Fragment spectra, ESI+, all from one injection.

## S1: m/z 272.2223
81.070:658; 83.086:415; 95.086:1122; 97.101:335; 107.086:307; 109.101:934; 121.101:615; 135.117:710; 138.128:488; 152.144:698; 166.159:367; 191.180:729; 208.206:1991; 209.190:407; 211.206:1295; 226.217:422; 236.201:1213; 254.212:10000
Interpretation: Likely formula C15H29NO3 ([M+H]+, ion C15H30NO3+). Estimated probability 0.98. RT 8.6 min.
Ranked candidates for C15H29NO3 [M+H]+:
15-amino-15-oxopentadecanoic acid, NC(=O)CCCCCCCCCCCCCC(=O)O (in silico): 16%
not listed: 84%
Annotated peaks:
81.070 = C6H9+
83.086 = C6H11+
95.086 = C7H11+
109.101 = C8H13+
121.101 = C9H13+
135.117 = C10H15+
138.128 = C9H16N+
152.144 = C10H18N+
191.180 = C14H23+
208.206 = C14H26N+
209.190 = C14H25O+
211.206 = C14H27O+
226.217 = C14H28NO+
236.201 = C15H26NO+
254.212 = C15H28NO2+

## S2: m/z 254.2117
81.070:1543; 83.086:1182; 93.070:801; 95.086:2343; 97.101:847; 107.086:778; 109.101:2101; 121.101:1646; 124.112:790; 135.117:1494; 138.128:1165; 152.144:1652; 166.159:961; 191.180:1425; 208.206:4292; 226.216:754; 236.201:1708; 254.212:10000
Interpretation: The ion is C15H28NO2+. Estimated probability 0.99. RT 8.6 min.
Annotated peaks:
81.070 = C6H9+
83.086 = C6H11+
93.070 = C7H9+
95.086 = C7H11+
97.101 = C7H13+
107.086 = C8H11+
109.101 = C8H13+
121.101 = C9H13+
124.112 = C8H14N+
135.117 = C10H15+
138.128 = C9H16N+
152.144 = C10H18N+
166.159 = C11H20N+
191.180 = C14H23+
208.206 = C14H26N+
226.216 = C14H28NO+
236.201 = C15H26NO+
254.212 = precursor

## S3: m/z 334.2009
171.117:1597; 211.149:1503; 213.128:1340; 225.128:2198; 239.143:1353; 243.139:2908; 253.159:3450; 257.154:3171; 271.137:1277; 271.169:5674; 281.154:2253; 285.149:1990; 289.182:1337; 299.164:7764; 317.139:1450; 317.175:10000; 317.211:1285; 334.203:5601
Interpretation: Likely formula C19H24O4 ([M+NH4]+, ion C19H28NO4+). Estimated probability 0.98. RT 8.8 min.
Annotated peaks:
171.117 = C13H15+
211.149 = C16H19+
213.128 = C15H17O+
225.128 = C16H17O+
239.143 = C17H19O+
243.139 = C16H19O2+
253.159 = C18H21O+
257.154 = C17H21O2+
271.169 = C18H23O2+
281.154 = C19H21O2+
285.149 = C18H21O3+
299.164 = C19H23O3+
317.175 = C19H25O4+
334.203 = precursor

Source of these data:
Source given for the study: Ocean Environmental Samples
Instrument: Q Exactive
Method: Q Exactive
Project: 220420 EcoHABMBARI0421 EnvMetabOrbi
MassIVE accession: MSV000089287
